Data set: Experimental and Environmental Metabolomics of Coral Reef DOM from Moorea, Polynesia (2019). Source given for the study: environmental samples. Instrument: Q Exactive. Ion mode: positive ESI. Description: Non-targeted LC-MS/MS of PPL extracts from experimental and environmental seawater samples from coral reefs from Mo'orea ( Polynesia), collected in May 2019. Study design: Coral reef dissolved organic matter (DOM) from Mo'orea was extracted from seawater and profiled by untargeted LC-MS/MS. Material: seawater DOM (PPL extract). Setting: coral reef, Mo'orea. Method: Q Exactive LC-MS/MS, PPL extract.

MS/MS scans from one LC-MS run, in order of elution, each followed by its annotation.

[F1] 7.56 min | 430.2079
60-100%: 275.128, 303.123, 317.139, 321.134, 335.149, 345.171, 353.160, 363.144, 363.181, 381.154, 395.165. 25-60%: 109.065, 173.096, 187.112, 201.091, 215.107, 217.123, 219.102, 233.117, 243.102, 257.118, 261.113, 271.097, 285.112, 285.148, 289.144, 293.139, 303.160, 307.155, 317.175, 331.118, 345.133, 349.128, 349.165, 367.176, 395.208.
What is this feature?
Likely formula C20H28O9 ([M+NH4]+, ion C20H32NO9+). Confidence 0.97.
Annotated peaks: 381.154 C19H25O8+ (CH7NO lost); 367.176 C19H27O7+ (CH5NO2 lost); 363.144 C19H23O7+ (CH9NO2 lost); 353.160 C18H25O7+ (C2H7NO2 lost); 349.165 C19H25O6+ (CH7NO3 lost); 349.128 C18H21O7+ (C2H11NO2 lost); 345.133 C19H21O6+ (CH11NO3 lost); 335.149 C18H23O6+ (C2H9NO3 lost); 331.118 C18H19O6+ (C2H13NO3 lost); 321.134 C17H21O6+ (C3H11NO3 lost); 317.175 C19H25O4+ (CH7NO5 lost); 317.139 C18H21O5+ (C2H11NO4 lost); 307.155 C17H23O5+ (C3H9NO4 lost); 303.160 C18H23O4+ (C2H9NO5 lost); 303.123 C17H19O5+ (C3H13NO4 lost); 293.139 C16H21O5+ (C4H11NO4 lost); 289.144 C17H21O4+ (C3H11NO5 lost); 285.148 C18H21O3+ (C2H11NO6 lost); 285.112 C17H17O4+ (C3H15NO5 lost); 233.117 C14H17O3+ (C6H15NO6 lost); 219.102 C13H15O3+; 217.123 C14H17O2+; 215.107 C14H15O2+; 201.091 C13H13O2+; 187.112 C13H15O+; 173.096 C12H13O+; 109.065 C7H9O+

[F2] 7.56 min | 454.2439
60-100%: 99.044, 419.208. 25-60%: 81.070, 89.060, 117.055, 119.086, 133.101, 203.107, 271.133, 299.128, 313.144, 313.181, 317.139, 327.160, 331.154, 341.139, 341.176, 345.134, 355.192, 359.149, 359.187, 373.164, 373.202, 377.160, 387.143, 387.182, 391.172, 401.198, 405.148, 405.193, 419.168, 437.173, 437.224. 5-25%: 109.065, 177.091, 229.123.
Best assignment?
Likely formula C23H32O8 ([M+NH4]+, ion C23H36NO8+). Confidence 0.97.
Annotated peaks: 419.208 C23H31O7+ (H2O + NH3 lost); 387.182 C22H27O6+ (CH9NO2 lost); 377.160 C20H25O7+ (C3H11NO lost); 373.202 C22H29O5+ (CH7NO3 lost); 373.164 C21H25O6+ (C2H11NO2 lost); 359.187 C21H27O5+ (C2H9NO3 lost); 359.149 C20H23O6+ (C3H13NO2 lost); 355.192 C22H27O4+ (CH9NO4 lost); 341.176 C21H25O4+ (C2H11NO4 lost); 341.139 C20H21O5+ (C3H15NO3 lost); 327.160 C20H23O4+ (C3H13NO4 lost); 313.181 C20H25O3+ (C3H11NO5 lost); 229.123 C15H17O2+; 203.107 C13H15O2+; 177.091 C11H13O2+; 133.101 C10H13+; 119.086 C9H11+; 117.055 C5H9O3+; 109.065 C7H9O+; 99.044 C5H7O2+; 89.060 C4H9O2+; 81.070 C6H9+

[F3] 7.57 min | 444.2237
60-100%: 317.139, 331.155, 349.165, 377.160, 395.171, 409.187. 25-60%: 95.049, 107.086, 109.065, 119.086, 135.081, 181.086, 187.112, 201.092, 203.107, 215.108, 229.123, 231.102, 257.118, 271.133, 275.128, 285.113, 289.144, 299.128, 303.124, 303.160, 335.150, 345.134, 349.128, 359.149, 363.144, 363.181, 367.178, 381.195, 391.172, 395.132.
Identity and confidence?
Likely formula C21H30O9 ([M+NH4]+, ion C21H34NO9+). Confidence 0.95.
Annotated peaks: 409.187 C21H29O8+ (H2O + NH3 lost); 395.171 C20H27O8+ (CH7NO lost); 377.160 C20H25O7+ (CH9NO2 lost); 363.181 C20H27O6+ (CH7NO3 lost); 363.144 C19H23O7+ (C2H11NO2 lost); 359.149 C20H23O6+ (CH11NO3 lost); 349.165 C19H25O6+ (C2H9NO3 lost); 349.128 C18H21O7+ (C3H13NO2 lost); 345.134 C19H21O6+ (C2H13NO3 lost); 335.150 C18H23O6+ (C3H11NO3 lost); 331.155 C19H23O5+ (C2H11NO4 lost); 317.139 C18H21O5+ (C3H13NO4 lost); 303.160 C18H23O4+ (C3H11NO5 lost); 299.128 C18H19O4+ (C3H15NO5 lost); 231.102 C14H15O3+; 229.123 C15H17O2+; 215.108 C14H15O2+; 203.107 C13H15O2+; 201.092 C13H13O2+; 187.112 C13H15O+; 181.086 C10H13O3+; 135.081 C9H11O+; 119.086 C9H11+; 109.065 C7H9O+; 107.086 C8H11+; 95.049 C6H7O+

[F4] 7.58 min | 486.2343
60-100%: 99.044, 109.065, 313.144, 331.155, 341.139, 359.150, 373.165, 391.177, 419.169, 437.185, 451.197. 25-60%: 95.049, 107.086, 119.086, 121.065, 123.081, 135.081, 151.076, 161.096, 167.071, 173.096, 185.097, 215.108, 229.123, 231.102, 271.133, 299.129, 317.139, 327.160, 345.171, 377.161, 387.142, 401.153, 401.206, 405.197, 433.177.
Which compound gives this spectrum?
Ion formula C23H36NO10+; adduct and structure open. Confidence 0.99.
Annotated peaks: 451.197 C23H31O9+ (H2O + NH3 lost); 401.206 C19H31NO8+•; 377.161 C20H25O7+ (C3H11NO3 lost); 373.165 C21H25O6+ (C2H11NO4 lost); 359.150 C20H23O6+ (C3H13NO4 lost); 345.171 C20H25O5+ (C3H11NO5 lost); 341.139 C20H21O5+ (C3H15NO5 lost); 327.160 C20H23O4+ (C3H13NO6 lost); 231.102 C14H15O3+; 229.123 C15H17O2+; 185.097 C13H13O+; 173.096 C12H13O+; 167.071 C9H11O3+; 161.096 C11H13O+; 151.076 C9H11O2+; 135.081 C9H11O+; 123.081 C8H11O+; 121.065 C8H9O+; 119.086 C9H11+; 109.065 C7H9O+; 107.086 C8H11+; 99.044 C5H7O2+; 95.049 C6H7O+

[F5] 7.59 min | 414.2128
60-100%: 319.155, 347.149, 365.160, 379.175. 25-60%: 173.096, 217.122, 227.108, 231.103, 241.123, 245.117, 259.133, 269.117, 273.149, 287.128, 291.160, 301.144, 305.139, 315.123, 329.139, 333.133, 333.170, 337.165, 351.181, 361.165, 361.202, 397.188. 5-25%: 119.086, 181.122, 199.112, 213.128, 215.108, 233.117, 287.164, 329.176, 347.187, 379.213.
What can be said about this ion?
Likely formula C20H28O8 ([M+NH4]+, ion C20H32NO8+). Confidence 0.96.
Annotated peaks: 379.175 C20H27O7+ (H2O + NH3 lost); 365.160 C19H25O7+ (CH7NO lost); 361.165 C20H25O6+ (2 H2O + NH3 lost); 351.181 C19H27O6+ (CH5NO2 lost); 347.149 C19H23O6+ (CH9NO2 lost); 337.165 C18H25O6+ (C2H7NO2 lost); 333.170 C19H25O5+ (CH7NO3 lost); 333.133 C18H21O6+ (C2H11NO2 lost); 329.139 C19H21O5+ (CH11NO3 lost); 319.155 C18H23O5+ (C2H9NO3 lost); 315.123 C18H19O5+ (C2H13NO3 lost); 305.139 C17H21O5+ (C3H11NO3 lost); 301.144 C18H21O4+ (C2H11NO4 lost); 291.160 C17H23O4+ (C3H9NO4 lost); 287.164 C18H23O3+ (C2H9NO5 lost); 287.128 C17H19O4+ (C3H13NO4 lost); 273.149 C17H21O3+ (C3H11NO5 lost); 269.117 C17H17O3+ (C3H15NO5 lost); 233.117 C14H17O3+ (C6H15NO5 lost); 227.108 C15H15O2+ (C5H17NO6 lost); 217.122 C14H17O2+ (C6H15NO6 lost); 215.108 C14H15O2+ (C6H17NO6 lost); 213.128 C15H17O+; 199.112 C14H15O+; 181.122 C11H17O2+; 173.096 C12H13O+; 119.086 C9H11+

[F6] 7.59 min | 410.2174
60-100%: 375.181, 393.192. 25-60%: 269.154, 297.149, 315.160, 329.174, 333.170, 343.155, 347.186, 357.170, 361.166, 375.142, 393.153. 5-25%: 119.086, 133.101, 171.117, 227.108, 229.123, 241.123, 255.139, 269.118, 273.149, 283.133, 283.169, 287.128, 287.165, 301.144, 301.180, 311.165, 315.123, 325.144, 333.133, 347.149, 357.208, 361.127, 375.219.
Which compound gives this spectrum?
Likely formula C21H28O7 ([M+NH4]+, ion C21H32NO7+). Confidence 0.97.
Annotated peaks: 393.192 C21H29O7+ (NH3 lost); 375.181 C21H27O6+ (H2O + NH3 lost); 361.166 C20H25O6+ (CH7NO lost); 357.170 C21H25O5+ (2 H2O + NH3 lost); 347.186 C20H27O5+ (CH5NO2 lost); 347.149 C19H23O6+ (C2H9NO lost); 343.155 C20H23O5+ (CH9NO2 lost); 333.170 C19H25O5+ (C2H7NO2 lost); 333.133 C18H21O6+ (C3H11NO lost); 325.144 C20H21O4+ (CH11NO3 lost); 315.160 C19H23O4+ (C2H9NO3 lost); 315.123 C18H19O5+ (C3H13NO2 lost); 311.165 C20H23O3+ (CH9NO4 lost); 301.180 C19H25O3+ (C2H7NO4 lost); 301.144 C18H21O4+ (C3H11NO3 lost); 297.149 C19H21O3+ (C2H11NO4 lost); 287.165 C18H23O3+ (C3H9NO4 lost); 283.169 C19H23O2+ (C2H9NO5 lost); 283.133 C18H19O3+ (C3H13NO4 lost); 273.149 C17H21O3+ (C4H11NO4 lost); 269.154 C18H21O2+ (C3H11NO5 lost); 229.123 C15H17O2+ (C6H15NO5 lost); 171.117 C13H15+; 133.101 C10H13+; 119.086 C9H11+

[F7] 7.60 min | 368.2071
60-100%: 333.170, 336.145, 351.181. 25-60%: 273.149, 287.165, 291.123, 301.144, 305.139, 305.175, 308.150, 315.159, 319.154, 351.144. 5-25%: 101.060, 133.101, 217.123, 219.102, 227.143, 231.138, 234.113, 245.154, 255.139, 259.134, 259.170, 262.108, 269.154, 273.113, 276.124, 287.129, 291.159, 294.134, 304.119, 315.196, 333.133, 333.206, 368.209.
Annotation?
Ion formula C19H30NO6+; adduct and structure open. Confidence 0.99.
Annotated peaks: 368.209 C19H30NO6+ (precursor); 351.181 C19H27O6+ (NH3 lost); 333.170 C19H25O5+ (H2O + NH3 lost); 319.154 C18H23O5+ (CH7NO lost); 315.159 C19H23O4+ (2 H2O + NH3 lost); 308.150 C16H22NO5+ (C3H8O lost); 305.175 C18H25O4+ (CH5NO2 lost); 305.139 C17H21O5+ (C2H9NO lost); 301.144 C18H21O4+ (CH9NO2 lost); 294.134 C15H20NO5+ (C4H10O lost); 291.159 C17H23O4+ (C2H7NO2 lost); 291.123 C16H19O5+ (C3H11NO lost); 287.165 C18H23O3+ (CH7NO3 lost); 287.129 C17H19O4+ (C2H11NO2 lost); 273.149 C17H21O3+ (C2H9NO3 lost); 273.113 C16H17O4+ (C3H13NO2 lost); 269.154 C18H21O2+ (CH9NO4 lost); 259.170 C17H23O2+ (C2H7NO4 lost); 259.134 C16H19O3+ (C3H11NO3 lost); 255.139 C17H19O2+ (C2H11NO4 lost); 245.154 C16H21O2+ (C3H9NO4 lost); 234.113 C13H16NO3+ (C6H14O3 lost); 231.138 C15H19O2+ (C4H11NO4 lost); 227.143 C16H19O+ (C3H11NO5 lost); 219.102 C13H15O3+ (C6H15NO3 lost); 217.123 C14H17O2+ (C5H13NO4 lost); 133.101 C10H13+; 101.060 C5H9O2+

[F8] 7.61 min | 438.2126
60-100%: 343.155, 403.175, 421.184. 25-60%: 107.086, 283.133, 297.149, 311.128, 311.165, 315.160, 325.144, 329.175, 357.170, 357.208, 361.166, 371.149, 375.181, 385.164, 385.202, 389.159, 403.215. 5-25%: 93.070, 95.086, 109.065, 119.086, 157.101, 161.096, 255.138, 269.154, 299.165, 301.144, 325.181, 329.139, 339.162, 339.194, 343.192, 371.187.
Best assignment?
Likely formula C22H28O8 ([M+NH4]+, ion C22H32NO8+). Confidence 0.96.
Annotated peaks: 403.175 C22H27O7+ (H2O + NH3 lost); 389.159 C21H25O7+ (CH7NO lost); 385.164 C22H25O6+ (2 H2O + NH3 lost); 375.181 C21H27O6+ (CH5NO2 lost); 371.149 C21H23O6+ (CH9NO2 lost); 361.166 C20H25O6+ (C2H7NO2 lost); 357.170 C21H25O5+ (CH7NO3 lost); 343.192 C21H27O4+ (CH5NO4 lost); 343.155 C20H23O5+ (C2H9NO3 lost); 329.175 C20H25O4+ (C2H7NO4 lost); 329.139 C19H21O5+ (C3H11NO3 lost); 325.181 C21H25O3+ (CH7NO5 lost); 325.144 C20H21O4+ (C2H11NO4 lost); 315.160 C19H23O4+ (C3H9NO4 lost); 311.165 C20H23O3+ (C2H9NO5 lost); 311.128 C19H19O4+ (C3H13NO4 lost); 301.144 C18H21O4+ (C4H11NO4 lost); 299.165 C19H23O3+ (C3H9NO5 lost); 297.149 C19H21O3+ (C3H11NO5 lost); 269.154 C18H21O2+ (C4H11NO6 lost); 255.138 C17H19O2+ (C5H13NO6 lost); 161.096 C11H13O+; 157.101 C12H13+; 119.086 C9H11+; 109.065 C7H9O+; 107.086 C8H11+; 95.086 C7H11+; 93.070 C7H9+

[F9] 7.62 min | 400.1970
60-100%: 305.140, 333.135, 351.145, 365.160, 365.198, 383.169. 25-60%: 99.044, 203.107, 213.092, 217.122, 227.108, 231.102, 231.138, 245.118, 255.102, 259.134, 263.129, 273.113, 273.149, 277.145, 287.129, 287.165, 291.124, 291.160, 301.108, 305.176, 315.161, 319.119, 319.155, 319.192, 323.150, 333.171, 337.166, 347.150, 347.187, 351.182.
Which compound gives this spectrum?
Likely formula C19H26O8 ([M+NH4]+, ion C19H30NO8+). Confidence 0.98.
Annotated peaks: 365.160 C19H25O7+ (H2O + NH3 lost); 351.145 C18H23O7+ (CH7NO lost); 347.150 C19H23O6+ (2 H2O + NH3 lost); 337.166 C18H25O6+ (CH5NO2 lost); 333.135 C18H21O6+ (CH9NO2 lost); 323.150 C17H23O6+ (C2H7NO2 lost); 319.155 C18H23O5+ (CH7NO3 lost); 319.119 C17H19O6+ (C2H11NO2 lost); 305.176 C18H25O4+ (CH5NO4 lost); 305.140 C17H21O5+ (C2H9NO3 lost); 301.108 C17H17O5+ (C2H13NO3 lost); 291.160 C17H23O4+ (C2H7NO4 lost); 291.124 C16H19O5+ (C3H11NO3 lost); 287.165 C18H23O3+ (CH7NO5 lost); 277.145 C16H21O4+ (C3H9NO4 lost); 273.149 C17H21O3+ (C2H9NO5 lost); 273.113 C16H17O4+ (C3H13NO4 lost); 263.129 C15H19O4+ (C4H11NO4 lost); 259.134 C16H19O3+ (C3H11NO5 lost); 255.102 C16H15O3+ (C3H15NO5 lost); 231.138 C15H19O2+ (C4H11NO6 lost); 217.122 C14H17O2+ (C5H13NO6 lost); 213.092 C14H13O2+ (C5H17NO6 lost); 203.107 C13H15O2+ (C6H15NO6 lost); 99.044 C5H7O2+

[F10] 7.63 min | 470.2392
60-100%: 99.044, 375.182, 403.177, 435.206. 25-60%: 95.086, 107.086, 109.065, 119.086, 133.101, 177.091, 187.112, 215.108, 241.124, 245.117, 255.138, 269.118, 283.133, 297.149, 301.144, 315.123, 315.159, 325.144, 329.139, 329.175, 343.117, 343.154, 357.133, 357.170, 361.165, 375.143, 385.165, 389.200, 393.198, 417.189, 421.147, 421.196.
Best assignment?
Likely formula C23H32O9 ([M+NH4]+, ion C23H36NO9+). Confidence 0.98.
Annotated peaks: 385.165 C22H25O6+ (CH11NO3 lost); 375.182 C21H27O6+ (C2H9NO3 lost); 361.165 C20H25O6+ (C3H11NO3 lost); 357.170 C21H25O5+ (C2H11NO4 lost); 357.133 C20H21O6+ (C3H15NO3 lost); 343.154 C20H23O5+ (C3H13NO4 lost); 329.175 C20H25O4+ (C3H11NO5 lost); 325.144 C20H21O4+ (C3H15NO5 lost); 255.138 C17H19O2+; 245.117 C15H17O3+; 215.108 C14H15O2+; 187.112 C13H15O+; 177.091 C11H13O2+; 133.101 C10H13+; 119.086 C9H11+; 109.065 C7H9O+; 107.086 C8H11+; 99.044 C5H7O2+; 95.086 C7H11+

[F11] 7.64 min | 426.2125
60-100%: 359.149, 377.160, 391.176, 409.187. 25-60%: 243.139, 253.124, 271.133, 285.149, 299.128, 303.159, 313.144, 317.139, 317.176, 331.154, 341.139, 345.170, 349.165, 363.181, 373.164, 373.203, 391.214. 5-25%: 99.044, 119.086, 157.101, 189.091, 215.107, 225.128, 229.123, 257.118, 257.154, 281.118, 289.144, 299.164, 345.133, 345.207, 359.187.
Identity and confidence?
Likely formula C21H28O8 ([M+NH4]+, ion C21H32NO8+). Confidence 0.93.
Annotated peaks: 409.187 C21H29O8+ (NH3 lost); 391.176 C21H27O7+ (H2O + NH3 lost); 377.160 C20H25O7+ (CH7NO lost); 373.164 C21H25O6+ (2 H2O + NH3 lost); 363.181 C20H27O6+ (CH5NO2 lost); 359.149 C20H23O6+ (CH9NO2 lost); 349.165 C19H25O6+ (C2H7NO2 lost); 345.170 C20H25O5+ (CH7NO3 lost); 345.133 C19H21O6+ (C2H11NO2 lost); 341.139 C20H21O5+ (CH11NO3 lost); 331.154 C19H23O5+ (C2H9NO3 lost); 317.176 C19H25O4+ (C2H7NO4 lost); 317.139 C18H21O5+ (C3H11NO3 lost); 313.144 C19H21O4+ (C2H11NO4 lost); 303.159 C18H23O4+ (C3H9NO4 lost); 299.164 C19H23O3+ (C2H9NO5 lost); 299.128 C18H19O4+ (C3H13NO4 lost); 289.144 C17H21O4+ (C4H11NO4 lost); 285.149 C18H21O3+ (C3H11NO5 lost); 281.118 C18H17O3+ (C3H15NO5 lost); 257.154 C17H21O2+ (C4H11NO6 lost); 243.139 C16H19O2+ (C5H13NO6 lost); 229.123 C15H17O2+ (C6H15NO6 lost); 225.128 C16H17O+; 215.107 C14H15O2+; 189.091 C12H13O2+; 157.101 C12H13+; 119.086 C9H11+; 99.044 C5H7O2+

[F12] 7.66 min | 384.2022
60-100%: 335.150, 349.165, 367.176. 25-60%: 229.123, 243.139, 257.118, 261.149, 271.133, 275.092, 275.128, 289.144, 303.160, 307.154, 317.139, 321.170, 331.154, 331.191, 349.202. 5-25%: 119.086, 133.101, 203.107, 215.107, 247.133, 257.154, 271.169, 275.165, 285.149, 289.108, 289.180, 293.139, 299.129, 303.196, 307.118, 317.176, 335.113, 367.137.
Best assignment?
Likely formula C19H26O7 ([M+NH4]+, ion C19H30NO7+). Confidence 0.98.
Annotated peaks: 367.176 C19H27O7+ (NH3 lost); 349.165 C19H25O6+ (H2O + NH3 lost); 335.150 C18H23O6+ (CH7NO lost); 331.154 C19H23O5+ (2 H2O + NH3 lost); 321.170 C18H25O5+ (CH5NO2 lost); 317.139 C18H21O5+ (CH9NO2 lost); 307.154 C17H23O5+ (C2H7NO2 lost); 307.118 C16H19O6+ (C3H11NO lost); 303.160 C18H23O4+ (CH7NO3 lost); 299.129 C18H19O4+ (CH11NO3 lost); 293.139 C16H21O5+ (C3H9NO2 lost); 289.180 C18H25O3+ (CH5NO4 lost); 289.144 C17H21O4+ (C2H9NO3 lost); 289.108 C16H17O5+ (C3H13NO2 lost); 285.149 C18H21O3+ (CH9NO4 lost); 275.165 C17H23O3+ (C2H7NO4 lost); 275.128 C16H19O4+ (C3H11NO3 lost); 271.169 C18H23O2+ (CH7NO5 lost); 271.133 C17H19O3+ (C2H11NO4 lost); 261.149 C16H21O3+ (C3H9NO4 lost); 257.154 C17H21O2+ (C2H9NO5 lost); 257.118 C16H17O3+ (C3H13NO4 lost); 247.133 C15H19O3+ (C4H11NO4 lost); 243.139 C16H19O2+ (C3H11NO5 lost); 203.107 C13H15O2+ (C6H15NO5 lost); 133.101 C10H13+; 119.086 C9H11+

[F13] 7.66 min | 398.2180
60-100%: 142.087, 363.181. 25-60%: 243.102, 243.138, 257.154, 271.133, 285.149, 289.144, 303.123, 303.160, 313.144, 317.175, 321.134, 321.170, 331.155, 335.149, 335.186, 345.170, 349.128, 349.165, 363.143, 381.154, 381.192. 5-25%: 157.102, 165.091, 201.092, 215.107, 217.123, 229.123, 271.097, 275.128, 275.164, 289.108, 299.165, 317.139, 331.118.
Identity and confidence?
Ion formula C20H32NO7+; adduct and structure open. Confidence 1.00.
Annotated peaks: 381.192 C20H29O7+ (NH3 lost); 363.181 C20H27O6+ (H2O + NH3 lost); 349.165 C19H25O6+ (CH7NO lost); 345.170 C20H25O5+ (2 H2O + NH3 lost); 335.186 C19H27O5+ (CH5NO2 lost); 335.149 C18H23O6+ (C2H9NO lost); 331.155 C19H23O5+ (CH9NO2 lost); 321.170 C18H25O5+ (C2H7NO2 lost); 321.134 C17H21O6+ (C3H11NO lost); 317.175 C19H25O4+ (CH7NO3 lost); 317.139 C18H21O5+ (C2H11NO2 lost); 313.144 C19H21O4+ (CH11NO3 lost); 303.160 C18H23O4+ (C2H9NO3 lost); 303.123 C17H19O5+ (C3H13NO2 lost); 299.165 C19H23O3+ (CH9NO4 lost); 289.144 C17H21O4+ (C3H11NO3 lost); 285.149 C18H21O3+ (C2H11NO4 lost); 275.164 C17H23O3+ (C3H9NO4 lost); 271.133 C17H19O3+ (C3H13NO4 lost); 257.154 C17H21O2+ (C3H11NO5 lost); 217.123 C14H17O2+ (C6H15NO5 lost); 215.107 C14H15O2+ (C6H17NO5 lost); 201.092 C13H13O2+ (C7H19NO5 lost); 165.091 C10H13O2+; 157.102 C12H13+

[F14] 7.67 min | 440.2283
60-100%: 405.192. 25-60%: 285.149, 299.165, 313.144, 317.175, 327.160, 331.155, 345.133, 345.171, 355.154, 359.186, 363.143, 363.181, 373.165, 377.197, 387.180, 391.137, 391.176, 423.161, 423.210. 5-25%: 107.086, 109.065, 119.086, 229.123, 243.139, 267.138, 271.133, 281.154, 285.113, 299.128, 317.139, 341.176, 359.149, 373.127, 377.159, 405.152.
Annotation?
Likely formula C22H30O8 ([M+NH4]+, ion C22H34NO8+). Confidence 0.98.
Annotated peaks: 405.192 C22H29O7+ (H2O + NH3 lost); 391.176 C21H27O7+ (CH7NO lost); 387.180 C22H27O6+ (2 H2O + NH3 lost); 377.197 C21H29O6+ (CH5NO2 lost); 377.159 C20H25O7+ (C2H9NO lost); 373.165 C21H25O6+ (CH9NO2 lost); 363.181 C20H27O6+ (C2H7NO2 lost); 363.143 C19H23O7+ (C3H11NO lost); 359.186 C21H27O5+ (CH7NO3 lost); 359.149 C20H23O6+ (C2H11NO2 lost); 355.154 C21H23O5+ (CH11NO3 lost); 345.171 C20H25O5+ (C2H9NO3 lost); 345.133 C19H21O6+ (C3H13NO2 lost); 341.176 C21H25O4+ (CH9NO4 lost); 331.155 C19H23O5+ (C3H11NO3 lost); 327.160 C20H23O4+ (C2H11NO4 lost); 317.175 C19H25O4+ (C3H9NO4 lost); 313.144 C19H21O4+ (C3H13NO4 lost); 299.165 C19H23O3+ (C3H11NO5 lost); 281.154 C19H21O2+ (C3H13NO6 lost); 243.139 C16H19O2+ (C6H15NO6 lost); 229.123 C15H17O2+; 119.086 C9H11+; 109.065 C7H9O+; 107.086 C8H11+

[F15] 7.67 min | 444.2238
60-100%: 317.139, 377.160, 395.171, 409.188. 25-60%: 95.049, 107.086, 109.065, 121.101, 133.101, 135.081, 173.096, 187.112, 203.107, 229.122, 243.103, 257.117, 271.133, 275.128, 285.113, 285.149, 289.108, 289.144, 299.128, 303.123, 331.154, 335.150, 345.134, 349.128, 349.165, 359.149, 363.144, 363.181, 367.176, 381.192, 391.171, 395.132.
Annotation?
Likely formula C21H30O9 ([M+NH4]+, ion C21H34NO9+). Confidence 0.95.
Annotated peaks: 409.188 C21H29O8+ (H2O + NH3 lost); 395.171 C20H27O8+ (CH7NO lost); 381.192 C20H29O7+ (CH5NO2 lost); 377.160 C20H25O7+ (CH9NO2 lost); 367.176 C19H27O7+ (C2H7NO2 lost); 363.181 C20H27O6+ (CH7NO3 lost); 363.144 C19H23O7+ (C2H11NO2 lost); 359.149 C20H23O6+ (CH11NO3 lost); 349.165 C19H25O6+ (C2H9NO3 lost); 349.128 C18H21O7+ (C3H13NO2 lost); 345.134 C19H21O6+ (C2H13NO3 lost); 335.150 C18H23O6+ (C3H11NO3 lost); 331.154 C19H23O5+ (C2H11NO4 lost); 317.139 C18H21O5+ (C3H13NO4 lost); 299.128 C18H19O4+ (C3H15NO5 lost); 285.149 C18H21O3+ (C3H13NO6 lost); 243.103 C15H15O3+; 229.122 C15H17O2+; 203.107 C13H15O2+; 187.112 C13H15O+; 173.096 C12H13O+; 135.081 C9H11O+; 133.101 C10H13+; 121.101 C9H13+; 109.065 C7H9O+; 107.086 C8H11+; 95.049 C6H7O+

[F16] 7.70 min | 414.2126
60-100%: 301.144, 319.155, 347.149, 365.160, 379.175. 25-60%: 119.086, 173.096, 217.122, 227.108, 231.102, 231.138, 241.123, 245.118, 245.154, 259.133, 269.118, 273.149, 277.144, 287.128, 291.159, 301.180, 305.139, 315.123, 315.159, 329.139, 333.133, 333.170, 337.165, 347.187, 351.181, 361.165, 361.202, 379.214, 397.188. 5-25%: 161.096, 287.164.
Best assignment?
Likely formula C20H28O8 ([M+NH4]+, ion C20H32NO8+). Confidence 0.99.
Annotated peaks: 379.175 C20H27O7+ (H2O + NH3 lost); 365.160 C19H25O7+ (CH7NO lost); 361.165 C20H25O6+ (2 H2O + NH3 lost); 351.181 C19H27O6+ (CH5NO2 lost); 347.149 C19H23O6+ (CH9NO2 lost); 337.165 C18H25O6+ (C2H7NO2 lost); 333.170 C19H25O5+ (CH7NO3 lost); 333.133 C18H21O6+ (C2H11NO2 lost); 329.139 C19H21O5+ (CH11NO3 lost); 319.155 C18H23O5+ (C2H9NO3 lost); 315.159 C19H23O4+ (CH9NO4 lost); 315.123 C18H19O5+ (C2H13NO3 lost); 305.139 C17H21O5+ (C3H11NO3 lost); 301.180 C19H25O3+ (CH7NO5 lost); 301.144 C18H21O4+ (C2H11NO4 lost); 291.159 C17H23O4+ (C3H9NO4 lost); 287.164 C18H23O3+ (C2H9NO5 lost); 287.128 C17H19O4+ (C3H13NO4 lost); 277.144 C16H21O4+ (C4H11NO4 lost); 273.149 C17H21O3+ (C3H11NO5 lost); 269.118 C17H17O3+ (C3H15NO5 lost); 245.154 C16H21O2+ (C4H11NO6 lost); 231.138 C15H19O2+ (C5H13NO6 lost); 227.108 C15H15O2+ (C5H17NO6 lost); 217.122 C14H17O2+ (C6H15NO6 lost); 173.096 C12H13O+; 161.096 C11H13O+; 119.086 C9H11+

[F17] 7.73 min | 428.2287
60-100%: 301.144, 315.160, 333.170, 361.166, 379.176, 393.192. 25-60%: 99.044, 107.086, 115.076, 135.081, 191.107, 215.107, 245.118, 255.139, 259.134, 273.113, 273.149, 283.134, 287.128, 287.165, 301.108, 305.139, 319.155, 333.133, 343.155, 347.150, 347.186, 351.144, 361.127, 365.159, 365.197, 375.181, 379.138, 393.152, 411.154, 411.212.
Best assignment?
Likely formula C21H30O8 ([M+NH4]+, ion C21H34NO8+). Confidence 0.95.
Annotated peaks: 393.192 C21H29O7+ (H2O + NH3 lost); 379.176 C20H27O7+ (CH7NO lost); 375.181 C21H27O6+ (2 H2O + NH3 lost); 365.197 C20H29O6+ (CH5NO2 lost); 365.159 C19H25O7+ (C2H9NO lost); 361.166 C20H25O6+ (CH9NO2 lost); 351.144 C18H23O7+ (C3H11NO lost); 347.186 C20H27O5+ (CH7NO3 lost); 347.150 C19H23O6+ (C2H11NO2 lost); 343.155 C20H23O5+ (CH11NO3 lost); 333.170 C19H25O5+ (C2H9NO3 lost); 333.133 C18H21O6+ (C3H13NO2 lost); 319.155 C18H23O5+ (C3H11NO3 lost); 315.160 C19H23O4+ (C2H11NO4 lost); 301.144 C18H21O4+ (C3H13NO4 lost); 287.165 C18H23O3+ (C3H11NO5 lost); 283.134 C18H19O3+ (C3H15NO5 lost); 215.107 C14H15O2+; 191.107 C12H15O2+; 135.081 C9H11O+; 115.076 C6H11O2+; 107.086 C8H11+; 99.044 C5H7O2+

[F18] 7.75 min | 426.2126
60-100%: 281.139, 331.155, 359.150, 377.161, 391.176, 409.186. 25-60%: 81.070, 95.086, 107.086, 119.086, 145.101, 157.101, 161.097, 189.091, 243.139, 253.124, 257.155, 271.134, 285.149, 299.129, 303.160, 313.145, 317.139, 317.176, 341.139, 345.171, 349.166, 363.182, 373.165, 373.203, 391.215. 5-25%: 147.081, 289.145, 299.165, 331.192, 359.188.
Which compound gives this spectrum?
Likely formula C21H28O8 ([M+NH4]+, ion C21H32NO8+). Confidence 0.97.
Annotated peaks: 409.186 C21H29O8+ (NH3 lost); 391.176 C21H27O7+ (H2O + NH3 lost); 377.161 C20H25O7+ (CH7NO lost); 373.165 C21H25O6+ (2 H2O + NH3 lost); 363.182 C20H27O6+ (CH5NO2 lost); 359.150 C20H23O6+ (CH9NO2 lost); 349.166 C19H25O6+ (C2H7NO2 lost); 345.171 C20H25O5+ (CH7NO3 lost); 341.139 C20H21O5+ (CH11NO3 lost); 331.192 C20H27O4+ (CH5NO4 lost); 331.155 C19H23O5+ (C2H9NO3 lost); 317.176 C19H25O4+ (C2H7NO4 lost); 317.139 C18H21O5+ (C3H11NO3 lost); 313.145 C19H21O4+ (C2H11NO4 lost); 303.160 C18H23O4+ (C3H9NO4 lost); 299.165 C19H23O3+ (C2H9NO5 lost); 299.129 C18H19O4+ (C3H13NO4 lost); 289.145 C17H21O4+ (C4H11NO4 lost); 285.149 C18H21O3+ (C3H11NO5 lost); 281.139 C15H21O5+ (C6H11NO3 lost); 257.155 C17H21O2+ (C4H11NO6 lost); 243.139 C16H19O2+ (C5H13NO6 lost); 189.091 C12H13O2+; 161.097 C11H13O+; 157.101 C12H13+; 147.081 C10H11O+; 145.101 C11H13+; 119.086 C9H11+; 107.086 C8H11+; 95.086 C7H11+; 81.070 C6H9+
